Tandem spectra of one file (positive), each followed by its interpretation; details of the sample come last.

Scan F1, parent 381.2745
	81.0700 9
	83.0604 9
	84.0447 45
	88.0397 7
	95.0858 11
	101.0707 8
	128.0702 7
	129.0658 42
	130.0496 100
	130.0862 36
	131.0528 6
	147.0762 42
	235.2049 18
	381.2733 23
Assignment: The ion is C21H37N2O4+. RT 597 s.
Peaks: 381.2733 = C21H37N2O4+ precursor; 235.2049 = C16H27O+ (C5H10N2O3 lost); 147.0762 = C5H11N2O3+; 130.0862 = C6H12NO2+; 130.0496 = C5H8NO3+; 129.0658 = C5H9N2O2+; 128.0702 = C6H10NO2+; 101.0707 = C4H9N2O+; 95.0858 = C7H11+; 88.0397 = C3H6NO2+; 84.0447 = C4H6NO+; 83.0604 = C4H7N2+; 81.0700 = C6H9+

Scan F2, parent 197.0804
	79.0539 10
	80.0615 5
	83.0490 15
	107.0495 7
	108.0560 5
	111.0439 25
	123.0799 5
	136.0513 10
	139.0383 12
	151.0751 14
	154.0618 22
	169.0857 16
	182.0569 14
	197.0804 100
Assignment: Likely formula C10H12O4 ([M+H]+, ion C10H13O4+). RT 598 s.
Peaks: 197.0804 = C10H13O4+ precursor; 182.0569 = C9H10O4+•; 169.0857 = C9H13O3+ (CO lost); 154.0618 = C8H10O3+•; 151.0751 = C9H11O2+ (CH2O2 lost); 139.0383 = C7H7O3+ (C3H6O lost); 136.0513 = C8H8O2+•; 123.0799 = C8H11O+ (C2H2O3 lost); 111.0439 = C6H7O2+ (C4H6O2 lost); 108.0560 = C7H8O+•; 107.0495 = C7H7O+ (C3H6O3 lost); 83.0490 = C5H7O+ (C5H6O3 lost); 79.0539 = C6H7+ (C4H6O4 lost)

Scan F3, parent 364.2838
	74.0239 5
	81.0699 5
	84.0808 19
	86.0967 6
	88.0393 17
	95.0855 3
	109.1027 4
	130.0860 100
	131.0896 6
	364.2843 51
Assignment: The ion is C22H38NO3+. RT 598 s.
Peaks: 364.2843 = C22H38NO3+ precursor; 130.0860 = C6H12NO2+; 88.0393 = C3H6NO2+; 86.0967 = C5H12N+; 84.0808 = C5H10N+; 81.0699 = C6H9+; 74.0239 = C2H4NO2+

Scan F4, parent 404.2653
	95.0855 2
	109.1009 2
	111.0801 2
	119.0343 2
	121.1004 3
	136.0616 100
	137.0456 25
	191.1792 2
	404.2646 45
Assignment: Likely formula C21H33N5O3 ([M+H]+, ion C21H34N5O3+). Class: Imidazopyrimidines. RT 598 s.
Peaks: 404.2646 = C21H34N5O3+ precursor; 137.0456 = C5H5N4O+; 136.0616 = C5H6N5+
Chance of each structure for C21H33N5O3 [M+H]+: O=C(O)CCCCCCCCCCCCCCC(=O)Nc1ncnc2nc[nH]c12 (in silico), p=0.20; something else, p=0.80

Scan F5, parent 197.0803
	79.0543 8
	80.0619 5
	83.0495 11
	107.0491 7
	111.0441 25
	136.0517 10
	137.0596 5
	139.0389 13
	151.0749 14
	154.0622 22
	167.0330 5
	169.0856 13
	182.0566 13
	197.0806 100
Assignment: Likely formula C10H12O4 ([M+H]+, ion C10H13O4+). RT 599 s.
Peaks: 197.0806 = C10H13O4+ precursor; 182.0566 = C9H10O4+•; 169.0856 = C9H13O3+ (CO lost); 167.0330 = C8H7O4+ (C2H6 lost); 154.0622 = C8H10O3+•; 151.0749 = C9H11O2+ (CH2O2 lost); 139.0389 = C7H7O3+ (C3H6O lost); 137.0596 = C8H9O2+ (C2H4O2 lost); 136.0517 = C8H8O2+•; 111.0441 = C6H7O2+ (C4H6O2 lost); 107.0491 = C7H7O+ (C3H6O3 lost); 83.0495 = C5H7O+ (C5H6O3 lost); 79.0543 = C6H7+ (C4H6O4 lost)

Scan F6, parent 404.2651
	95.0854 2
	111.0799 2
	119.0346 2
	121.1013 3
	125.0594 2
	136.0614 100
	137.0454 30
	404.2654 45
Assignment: Likely formula C21H33N5O3 ([M+H]+, ion C21H34N5O3+). Class: Imidazopyrimidines. RT 601 s.
Peaks: 404.2654 = C21H34N5O3+ precursor; 137.0454 = C5H5N4O+; 136.0614 = C5H6N5+
Chance of each structure for C21H33N5O3 [M+H]+: O=C(O)CCCCCCCCCCCCCCC(=O)Nc1ncnc2nc[nH]c12 (in silico), p=0.20; something else, p=0.80

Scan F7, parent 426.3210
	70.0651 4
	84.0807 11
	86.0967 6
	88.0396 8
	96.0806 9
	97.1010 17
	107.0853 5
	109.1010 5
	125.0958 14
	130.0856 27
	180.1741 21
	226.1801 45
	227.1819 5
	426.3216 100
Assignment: The ion is best explained as C24H44NO5+. RT 609 s.
Peaks: 426.3216 = C24H44NO5+ precursor; 226.1801 = C13H24NO2+; 180.1741 = C12H22N+; 125.0958 = C8H13O+; 109.1010 = C8H13+; 107.0853 = C8H11+; 97.1010 = C7H13+

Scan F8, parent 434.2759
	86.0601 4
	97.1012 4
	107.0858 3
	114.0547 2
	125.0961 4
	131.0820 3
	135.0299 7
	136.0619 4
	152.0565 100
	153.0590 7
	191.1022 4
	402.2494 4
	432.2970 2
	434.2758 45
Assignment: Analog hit: a known compound | C=C1C(COC(=O)CCCCCCCC)C(O)CC1n1cnc2c(=O)[nH]c(N)nc21 | [M+H]+ | delta +16.0313 | +CH4. Likely C22H35N5O4, observed as [M+H]+. The link is tentative. RT 613 s.
Peaks: 434.2758 = C22H36N5O4+ precursor; 152.0565 = C5H6N5O+; 135.0299 = C5H3N4O+; 125.0961 = C8H13O+; 107.0858 = C8H11+; 97.1012 = C7H13+

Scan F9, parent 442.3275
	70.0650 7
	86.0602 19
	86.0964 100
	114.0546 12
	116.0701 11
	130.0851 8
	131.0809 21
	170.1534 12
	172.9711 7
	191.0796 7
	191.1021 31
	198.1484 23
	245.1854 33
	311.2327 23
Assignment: Likely formula C23H43N3O5 ([M+H]+, ion C23H44N3O5+). RT 613 s.
Peaks: 311.2327 = C17H31N2O3+ (C6H13NO2 lost); 245.1854 = C12H25N2O3+ (C11H19NO2 lost); 198.1484 = C11H20NO2+; 191.1021 = C7H15N2O4+; 170.1534 = C10H20NO+; 131.0809 = C5H11N2O2+; 116.0701 = C5H10NO2+; 114.0546 = C5H8NO2+; 86.0964 = C5H12N+; 86.0602 = C4H8NO+; 70.0650 = C4H8N+

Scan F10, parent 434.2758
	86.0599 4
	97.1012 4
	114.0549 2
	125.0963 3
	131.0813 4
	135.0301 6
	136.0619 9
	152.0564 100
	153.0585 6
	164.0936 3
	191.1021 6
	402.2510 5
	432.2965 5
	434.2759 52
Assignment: Likely formula C22H35N5O4 ([M+H]+, ion C22H36N5O4+). RT 614 s.
Peaks: 434.2759 = C22H36N5O4+ precursor; 402.2510 = C21H32N5O3+ (CH4O lost); 191.1021 = C7H15N2O4+; 152.0564 = C5H6N5O+; 136.0619 = C5H6N5+; 135.0301 = C5H3N4O+; 97.1012 = C7H13+; 86.0599 = C4H8NO+
Chance of each structure for C22H35N5O4 [M+H]+: O=C(O)CCCCCCCCCCCCCCCC(=O)Nc1nc2[nH]cnc2c(=O)[nH]1 (in silico), p=0.19; something else, p=0.81

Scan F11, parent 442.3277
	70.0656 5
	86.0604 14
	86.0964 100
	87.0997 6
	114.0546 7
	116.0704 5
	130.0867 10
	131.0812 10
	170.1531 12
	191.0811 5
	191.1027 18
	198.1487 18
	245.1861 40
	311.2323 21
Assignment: Likely formula C23H43N3O5 ([M+H]+, ion C23H44N3O5+). RT 616 s.
Peaks: 311.2323 = C17H31N2O3+ (C6H13NO2 lost); 245.1861 = C12H25N2O3+ (C11H19NO2 lost); 198.1487 = C11H20NO2+; 191.1027 = C7H15N2O4+; 191.0811 = C10H11N2O2+; 170.1531 = C10H20NO+; 131.0812 = C5H11N2O2+; 130.0867 = C6H12NO2+; 116.0704 = C5H10NO2+; 114.0546 = C5H8NO2+; 86.0964 = C5H12N+; 86.0604 = C4H8NO+; 70.0656 = C4H8N+

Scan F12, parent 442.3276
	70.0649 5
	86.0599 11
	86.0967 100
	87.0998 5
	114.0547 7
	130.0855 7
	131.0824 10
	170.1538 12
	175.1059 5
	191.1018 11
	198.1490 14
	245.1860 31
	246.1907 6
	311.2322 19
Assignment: Likely formula C23H43N3O5 ([M+H]+, ion C23H44N3O5+). RT 618 s.
Peaks: 311.2322 = C17H31N2O3+ (C6H13NO2 lost); 245.1860 = C12H25N2O3+ (C11H19NO2 lost); 198.1490 = C11H20NO2+; 191.1018 = C7H15N2O4+; 170.1538 = C10H20NO+; 131.0824 = C5H11N2O2+; 130.0855 = C6H12NO2+; 114.0547 = C5H8NO2+; 86.0967 = C5H12N+; 86.0599 = C4H8NO+; 70.0649 = C4H8N+

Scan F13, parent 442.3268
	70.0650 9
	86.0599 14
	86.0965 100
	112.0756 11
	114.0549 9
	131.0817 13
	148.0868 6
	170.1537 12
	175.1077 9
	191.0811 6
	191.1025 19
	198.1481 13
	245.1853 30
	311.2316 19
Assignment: Likely formula C23H43N3O5 ([M+H]+, ion C23H44N3O5+). RT 619 s.
Peaks: 245.1853 = C12H25N2O3+ (C11H19NO2 lost); 198.1481 = C11H20NO2+; 191.1025 = C7H15N2O4+; 191.0811 = C10H11N2O2+; 175.1077 = C7H15N2O3+; 170.1537 = C10H20NO+; 148.0868 = C8H10N3+; 131.0817 = C5H11N2O2+; 114.0549 = C5H8NO2+; 112.0756 = C6H10NO+; 86.0965 = C5H12N+; 86.0599 = C4H8NO+; 70.0650 = C4H8N+

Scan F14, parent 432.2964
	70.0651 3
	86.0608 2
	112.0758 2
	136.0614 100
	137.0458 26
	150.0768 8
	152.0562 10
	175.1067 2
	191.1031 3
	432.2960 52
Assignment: Likely formula C23H37N5O3 ([M+H]+, ion C23H38N5O3+). Class: Imidazopyrimidines. RT 623 s.
Peaks: 432.2960 = C23H38N5O3+ precursor; 152.0562 = C5H6N5O+; 150.0768 = C6H8N5+; 137.0458 = C5H5N4O+; 136.0614 = C5H6N5+
Chance of each structure for C23H37N5O3 [M+H]+: O=C(O)CCCCCCCCCCCCCCCCC(=O)Nc1ncnc2nc[nH]c12 (in silico), p=0.13; 9-(6-aminopurin-9-yl)-8-oxooctadecanoic acid, CCCCCCCCCC(C(=O)CCCCCCC(=O)O)n1cnc2c(N)ncnc21, p=0.05; 10-(6-aminopurin-9-yl)-8-oxooctadecanoic acid, CCCCCCCCC(CC(=O)CCCCCCC(=O)O)n1cnc2c(N)ncnc21, p=0.03; something else, p=0.79

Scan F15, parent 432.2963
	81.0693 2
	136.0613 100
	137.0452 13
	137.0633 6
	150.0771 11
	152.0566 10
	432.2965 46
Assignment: Likely formula C23H37N5O3 ([M+H]+, ion C23H38N5O3+). RT 624 s.
Peaks: 432.2965 = C23H38N5O3+ precursor; 152.0566 = C5H6N5O+; 150.0771 = C6H8N5+; 137.0452 = C5H5N4O+; 136.0613 = C5H6N5+
Chance of each structure for C23H37N5O3 [M+H]+: O=C(O)CCCCCCCCCCCCCCCCC(=O)Nc1ncnc2nc[nH]c12 (in silico), p=0.13; 9-(6-aminopurin-9-yl)-8-oxooctadecanoic acid, CCCCCCCCCC(C(=O)CCCCCCC(=O)O)n1cnc2c(N)ncnc21, p=0.05; 10-(6-aminopurin-9-yl)-8-oxooctadecanoic acid, CCCCCCCCC(CC(=O)CCCCCCC(=O)O)n1cnc2c(N)ncnc21, p=0.03; something else, p=0.79

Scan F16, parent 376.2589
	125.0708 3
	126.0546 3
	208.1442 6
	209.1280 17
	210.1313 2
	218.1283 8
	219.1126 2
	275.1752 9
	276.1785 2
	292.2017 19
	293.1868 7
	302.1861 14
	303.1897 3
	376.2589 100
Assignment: The ion is C21H34N3O3+. RT 630 s.
Peaks: 376.2589 = C21H34N3O3+ precursor; 302.1861 = C17H24N3O2+ (C4H10O lost); 293.1868 = C16H25N2O3+ (C5H9N lost); 292.2017 = C16H26N3O2+ (C5H8O lost); 275.1752 = C16H23N2O2+ (C5H11NO lost); 219.1126 = C12H15N2O2+ (C9H19NO lost); 218.1283 = C12H16N3O+ (C9H18O2 lost); 209.1280 = C11H17N2O2+ (C10H17NO lost); 208.1442 = C11H18N3O+ (C10H16O2 lost); 126.0546 = C6H8NO2+; 125.0708 = C6H9N2O+

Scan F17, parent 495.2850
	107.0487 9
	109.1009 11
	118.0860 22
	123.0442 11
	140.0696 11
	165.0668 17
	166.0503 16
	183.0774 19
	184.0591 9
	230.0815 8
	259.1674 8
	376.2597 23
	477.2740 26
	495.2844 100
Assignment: Likely formula C29H38N2O5 ([M+H]+, ion C29H39N2O5+). RT 632 s.
Peaks: 495.2844 = C29H39N2O5+ precursor; 477.2740 = C29H37N2O4+ (H2O lost); 376.2597 = C23H36O4+•; 230.0815 = C13H12NO3+; 183.0774 = C8H11N2O3+; 166.0503 = C8H8NO3+; 165.0668 = C8H9N2O2+; 123.0442 = C7H7O2+; 118.0860 = C5H12NO2+; 109.1009 = C8H13+; 107.0487 = C7H7O+
Chance of each structure for C29H38N2O5 [M+H]+: Ikarugamycin epoxide, CCC1C(C)CC2C3CC4C=CC(O)=C5C(=O)NC(CCCNC(=O)C=CCC4C3C3OC3C12)C5=O, p=0.38; Xanthobaccin C, CCC1CC2CC3C4CC=CC(=O)NCCCC5NC(=O)C(=C5O)C(=O)C=CC4CC(=O)C3C2C1C, p=0.11; something else, p=0.51

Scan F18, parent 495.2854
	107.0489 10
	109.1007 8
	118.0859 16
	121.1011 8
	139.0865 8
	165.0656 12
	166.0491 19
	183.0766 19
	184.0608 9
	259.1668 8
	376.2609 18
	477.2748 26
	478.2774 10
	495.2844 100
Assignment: Likely formula C29H38N2O5 ([M+H]+, ion C29H39N2O5+). RT 633 s.
Peaks: 495.2844 = C29H39N2O5+ precursor; 477.2748 = C29H37N2O4+ (H2O lost); 376.2609 = C23H36O4+•; 184.0608 = C8H10NO4+; 183.0766 = C8H11N2O3+; 166.0491 = C8H8NO3+; 165.0656 = C8H9N2O2+; 139.0865 = C7H11N2O+; 121.1011 = C9H13+; 118.0859 = C5H12NO2+; 109.1007 = C8H13+; 107.0489 = C7H7O+
Chance of each structure for C29H38N2O5 [M+H]+: Ikarugamycin epoxide, CCC1C(C)CC2C3CC4C=CC(O)=C5C(=O)NC(CCCNC(=O)C=CCC4C3C3OC3C12)C5=O, p=0.13; Xanthobaccin C, CCC1CC2CC3C4CC=CC(=O)NCCCC5NC(=O)C(=C5O)C(=O)C=CC4CC(=O)C3C2C1C, p=0.13; something else, p=0.74

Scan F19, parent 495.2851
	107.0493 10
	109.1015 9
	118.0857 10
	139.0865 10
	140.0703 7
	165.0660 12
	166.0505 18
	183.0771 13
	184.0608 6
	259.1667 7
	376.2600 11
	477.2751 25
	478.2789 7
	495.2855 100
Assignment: The ion is C29H39N2O5+. RT 634 s.
Peaks: 495.2855 = C29H39N2O5+ precursor; 477.2751 = C29H37N2O4+ (H2O lost); 376.2600 = C23H36O4+•; 184.0608 = C8H10NO4+; 183.0771 = C8H11N2O3+; 166.0505 = C8H8NO3+; 165.0660 = C8H9N2O2+; 140.0703 = C7H10NO2+; 139.0865 = C7H11N2O+; 118.0857 = C5H12NO2+; 109.1015 = C8H13+; 107.0493 = C7H7O+

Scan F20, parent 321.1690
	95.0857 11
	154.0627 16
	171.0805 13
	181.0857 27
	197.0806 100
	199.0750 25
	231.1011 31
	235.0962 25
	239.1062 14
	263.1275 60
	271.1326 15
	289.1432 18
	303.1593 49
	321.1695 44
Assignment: Likely formula C18H24O5 ([M+H]+, ion C18H25O5+). RT 645 s.
Peaks: 321.1695 = C18H25O5+ precursor; 303.1593 = C18H23O4+ (H2O lost); 289.1432 = C17H21O4+ (CH4O lost); 271.1326 = C17H19O3+ (CH6O2 lost); 263.1275 = C15H19O4+ (C3H6O lost); 239.1062 = C16H15O2+ (C2H10O3 lost); 235.0962 = C13H15O4+ (C5H10O lost); 231.1011 = C14H15O3+ (C4H10O2 lost); 197.0806 = C10H13O4+ (C8H12O lost); 181.0857 = C10H13O3+ (C8H12O2 lost); 171.0805 = C12H11O+ (C6H14O4 lost); 154.0627 = C8H10O3+•; 95.0857 = C7H11+
Chance of each structure for C18H24O5 [M+H]+: Pseudoalteromone A, COC1=C(OC)C(=O)C(CC=C(C)CCCC(C)=O)=C(C)C1=O, p=0.15; COc1c(O)c(C)c2c(c1OC)OC(C)(CCCC(C)=O)C=C2 (in silico), p=0.03; something else, p=0.82

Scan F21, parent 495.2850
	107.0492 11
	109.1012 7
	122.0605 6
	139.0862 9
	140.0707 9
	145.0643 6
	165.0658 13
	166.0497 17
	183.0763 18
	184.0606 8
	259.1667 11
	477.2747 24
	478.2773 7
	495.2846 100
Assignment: Likely formula C29H38N2O5 ([M+H]+, ion C29H39N2O5+). RT 645 s.
Peaks: 495.2846 = C29H39N2O5+ precursor; 477.2747 = C29H37N2O4+ (H2O lost); 184.0606 = C8H10NO4+; 183.0763 = C8H11N2O3+; 166.0497 = C8H8NO3+; 165.0658 = C8H9N2O2+; 145.0643 = C10H9O+; 140.0707 = C7H10NO2+; 139.0862 = C7H11N2O+; 122.0605 = C7H8NO+; 109.1012 = C8H13+; 107.0492 = C7H7O+
Chance of each structure for C29H38N2O5 [M+H]+: Ikarugamycin epoxide, CCC1C(C)CC2C3CC4C=CC(O)=C5C(=O)NC(CCCNC(=O)C=CCC4C3C3OC3C12)C5=O, p=0.13; Xanthobaccin C, CCC1CC2CC3C4CC=CC(=O)NCCCC5NC(=O)C(=C5O)C(=O)C=CC4CC(=O)C3C2C1C, p=0.13; something else, p=0.74

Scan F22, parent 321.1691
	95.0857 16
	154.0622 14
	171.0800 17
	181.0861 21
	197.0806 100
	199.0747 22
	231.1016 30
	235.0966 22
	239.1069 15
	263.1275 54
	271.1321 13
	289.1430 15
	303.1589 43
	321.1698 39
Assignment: Likely formula C18H24O5 ([M+H]+, ion C18H25O5+). RT 648 s.
Peaks: 321.1698 = C18H25O5+ precursor; 303.1589 = C18H23O4+ (H2O lost); 289.1430 = C17H21O4+ (CH4O lost); 271.1321 = C17H19O3+ (CH6O2 lost); 263.1275 = C15H19O4+ (C3H6O lost); 239.1069 = C16H15O2+ (C2H10O3 lost); 235.0966 = C13H15O4+ (C5H10O lost); 231.1016 = C14H15O3+ (C4H10O2 lost); 197.0806 = C10H13O4+ (C8H12O lost); 181.0861 = C10H13O3+ (C8H12O2 lost); 171.0800 = C12H11O+ (C6H14O4 lost); 154.0622 = C8H10O3+•; 95.0857 = C7H11+
Chance of each structure for C18H24O5 [M+H]+: Pseudoalteromone A, COC1=C(OC)C(=O)C(CC=C(C)CCCC(C)=O)=C(C)C1=O, p=0.15; COc1c(O)c(C)c2c(c1OC)OC(C)(CCCC(C)=O)C=C2 (in silico), p=0.03; something else, p=0.82

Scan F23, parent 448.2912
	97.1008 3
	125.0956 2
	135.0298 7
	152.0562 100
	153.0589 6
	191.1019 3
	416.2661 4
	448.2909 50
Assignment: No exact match. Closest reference: a known compound, C=C1C(COC(=O)CCCCCCCCC)C(O)CC1n1cnc2c(=O)[nH]c(N)nc21 ([M+H]+ 432.2605), shifted by +16.0313 (+CH4). Ion C23H38N5O4+, neutral C23H37N5O4. Treat the relationship as a lead only. RT 652 s.
Peaks: 448.2909 = C23H38N5O4+ precursor; 152.0562 = C5H6N5O+; 135.0298 = C5H3N4O+; 125.0956 = C8H13O+; 97.1008 = C7H13+

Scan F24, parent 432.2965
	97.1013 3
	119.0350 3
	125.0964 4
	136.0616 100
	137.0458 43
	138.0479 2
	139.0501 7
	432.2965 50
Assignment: Likely formula C23H37N5O3 ([M+H]+, ion C23H38N5O3+). Class: Imidazopyrimidines. RT 662 s.
Peaks: 432.2965 = C23H38N5O3+ precursor; 137.0458 = C5H5N4O+; 136.0616 = C5H6N5+
Chance of each structure for C23H37N5O3 [M+H]+: O=C(O)CCCCCCCCCCCCCCCCC(=O)Nc1ncnc2nc[nH]c12 (in silico), p=0.13; 9-(6-aminopurin-9-yl)-8-oxooctadecanoic acid, CCCCCCCCCC(C(=O)CCCCCCC(=O)O)n1cnc2c(N)ncnc21, p=0.05; 10-(6-aminopurin-9-yl)-8-oxooctadecanoic acid, CCCCCCCCC(CC(=O)CCCCCCC(=O)O)n1cnc2c(N)ncnc21, p=0.03; something else, p=0.79

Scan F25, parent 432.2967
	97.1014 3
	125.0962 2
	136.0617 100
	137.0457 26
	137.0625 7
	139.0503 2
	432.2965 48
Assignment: Likely formula C23H37N5O3 ([M+H]+, ion C23H38N5O3+). RT 664 s.
Peaks: 432.2965 = C23H38N5O3+ precursor; 137.0457 = C5H5N4O+; 136.0617 = C5H6N5+
Chance of each structure for C23H37N5O3 [M+H]+: O=C(O)CCCCCCCCCCCCCCCCC(=O)Nc1ncnc2nc[nH]c12 (in silico), p=0.13; 9-(6-aminopurin-9-yl)-8-oxooctadecanoic acid, CCCCCCCCCC(C(=O)CCCCCCC(=O)O)n1cnc2c(N)ncnc21, p=0.05; 10-(6-aminopurin-9-yl)-8-oxooctadecanoic acid, CCCCCCCCC(CC(=O)CCCCCCC(=O)O)n1cnc2c(N)ncnc21, p=0.03; something else, p=0.79

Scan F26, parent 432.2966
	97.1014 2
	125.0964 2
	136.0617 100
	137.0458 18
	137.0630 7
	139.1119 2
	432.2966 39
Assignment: Likely formula C23H37N5O3 ([M+H]+, ion C23H38N5O3+). RT 665 s.
Peaks: 432.2966 = C23H38N5O3+ precursor; 137.0458 = C5H5N4O+; 136.0617 = C5H6N5+
Chance of each structure for C23H37N5O3 [M+H]+: O=C(O)CCCCCCCCCCCCCCCCC(=O)Nc1ncnc2nc[nH]c12 (in silico), p=0.13; 9-(6-aminopurin-9-yl)-8-oxooctadecanoic acid, CCCCCCCCCC(C(=O)CCCCCCC(=O)O)n1cnc2c(N)ncnc21, p=0.05; 10-(6-aminopurin-9-yl)-8-oxooctadecanoic acid, CCCCCCCCC(CC(=O)CCCCCCC(=O)O)n1cnc2c(N)ncnc21, p=0.03; something else, p=0.79

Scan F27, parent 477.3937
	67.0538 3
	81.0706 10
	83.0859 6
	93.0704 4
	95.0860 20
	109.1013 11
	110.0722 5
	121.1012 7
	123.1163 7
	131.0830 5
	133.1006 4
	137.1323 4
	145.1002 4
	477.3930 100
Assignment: The ion is C30H53O4+. RT 670 s.
Peaks: 477.3930 = C30H53O4+ precursor; 137.1323 = C10H17+; 133.1006 = C10H13+; 123.1163 = C9H15+; 121.1012 = C9H13+; 109.1013 = C8H13+; 95.0860 = C7H11+; 93.0704 = C7H9+; 83.0859 = C6H11+; 81.0706 = C6H9+; 67.0538 = C5H7+
Chance of each structure for C30H52O4 [M+H]+: Panaxatriol, CC1(C)CCCC(C)(C2CCC3(C)C2C(O)CC2C4(C)CCC(O)C(C)(C)C4C(O)CC23C)O1, p=0.25; Protopanaxatriol, CC(C)=CCCC(C)(O)C1CCC2(C)C1C(O)CC1C3(C)CCC(O)C(C)(C)C3C(O)CC12C, p=0.11; cyclotriacontane-1,7,16,22-tetrone, O=C1CCCCCCCCC(=O)CCCCCC(=O)CCCCCCCCC(=O)CCCCC1, p=0.08; CC(C)(O)C1CCC(C)(C2CCC3(C)C2C(O)CC2C4(C)CCC(O)C(C)(C)C4CCC23C)O1, p=0.03; something else, p=0.53

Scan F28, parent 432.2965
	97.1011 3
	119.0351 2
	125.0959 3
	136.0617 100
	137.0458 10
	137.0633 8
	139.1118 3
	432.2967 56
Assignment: Likely formula C23H37N5O3 ([M+H]+, ion C23H38N5O3+). Class: Imidazopyrimidines. RT 677 s.
Peaks: 432.2967 = C23H38N5O3+ precursor; 137.0458 = C5H5N4O+; 136.0617 = C5H6N5+
Chance of each structure for C23H37N5O3 [M+H]+: O=C(O)CCCCCCCCCCCCCCCCC(=O)Nc1ncnc2nc[nH]c12 (in silico), p=0.13; 9-(6-aminopurin-9-yl)-8-oxooctadecanoic acid, CCCCCCCCCC(C(=O)CCCCCCC(=O)O)n1cnc2c(N)ncnc21, p=0.05; 10-(6-aminopurin-9-yl)-8-oxooctadecanoic acid, CCCCCCCCC(CC(=O)CCCCCCC(=O)O)n1cnc2c(N)ncnc21, p=0.03; something else, p=0.79

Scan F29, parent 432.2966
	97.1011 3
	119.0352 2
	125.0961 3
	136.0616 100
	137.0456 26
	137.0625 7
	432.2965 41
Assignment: Likely formula C23H37N5O3 ([M+H]+, ion C23H38N5O3+). RT 680 s.
Peaks: 432.2965 = C23H38N5O3+ precursor; 137.0456 = C5H5N4O+; 136.0616 = C5H6N5+
Chance of each structure for C23H37N5O3 [M+H]+: 10-(6-aminopurin-9-yl)-8-oxooctadecanoic acid, CCCCCCCCC(CC(=O)CCCCCCC(=O)O)n1cnc2c(N)ncnc21, p=0.06; O=C(O)CCCCCCCCCCCCCCCCC(=O)Nc1ncnc2nc[nH]c12 (in silico), p=0.06; 9-(6-aminopurin-9-yl)-8-oxooctadecanoic acid, CCCCCCCCCC(C(=O)CCCCCCC(=O)O)n1cnc2c(N)ncnc21, p=0.03; something else, p=0.85

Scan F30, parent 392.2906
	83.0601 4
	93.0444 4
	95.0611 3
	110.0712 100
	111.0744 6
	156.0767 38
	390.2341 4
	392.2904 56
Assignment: Likely formula C22H37N3O3 ([M+H]+, ion C22H38N3O3+). RT 689 s.
Peaks: 392.2904 = C22H38N3O3+ precursor; 156.0767 = C6H10N3O2+; 110.0712 = C5H8N3+; 93.0444 = C5H5N2+; 83.0601 = C4H7N2+

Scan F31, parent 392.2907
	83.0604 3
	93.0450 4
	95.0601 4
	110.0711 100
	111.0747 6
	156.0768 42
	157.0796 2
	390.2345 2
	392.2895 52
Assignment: Likely formula C22H37N3O3 ([M+H]+, ion C22H38N3O3+). RT 690 s.
Peaks: 392.2895 = C22H38N3O3+ precursor; 156.0768 = C6H10N3O2+; 110.0711 = C5H8N3+; 93.0450 = C5H5N2+

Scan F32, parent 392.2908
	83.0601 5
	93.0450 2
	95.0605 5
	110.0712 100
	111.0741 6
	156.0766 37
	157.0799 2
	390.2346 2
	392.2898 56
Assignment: Likely formula C22H37N3O3 ([M+H]+, ion C22H38N3O3+). RT 691 s.
Peaks: 392.2898 = C22H38N3O3+ precursor; 156.0766 = C6H10N3O2+; 110.0712 = C5H8N3+; 95.0605 = C5H7N2+; 83.0601 = C4H7N2+

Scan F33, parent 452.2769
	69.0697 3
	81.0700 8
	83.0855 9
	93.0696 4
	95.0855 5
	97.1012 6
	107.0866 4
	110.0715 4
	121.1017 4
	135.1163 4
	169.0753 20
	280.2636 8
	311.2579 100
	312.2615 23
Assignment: lysophosphatidylethanolamine; LPE 16:1; C21H42NO7P; [M+H]+. RT 691 s.
Peaks: 311.2579 = C19H35O3+ (C2H8NO4P lost); 280.2636 = C18H34NO+ (C3H9O6P lost); 121.1017 = C9H13+; 97.1012 = C7H13+; 95.0855 = C7H11+; 83.0855 = C6H11+; 81.0700 = C6H9+

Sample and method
Source: Pseudoalteromonas
Acquired on: impact II
Preparation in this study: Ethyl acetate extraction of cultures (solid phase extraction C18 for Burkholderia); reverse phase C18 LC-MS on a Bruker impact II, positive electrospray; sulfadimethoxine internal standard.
Material: bacterial culture from coral isolate
Extract: fresh (wet) material
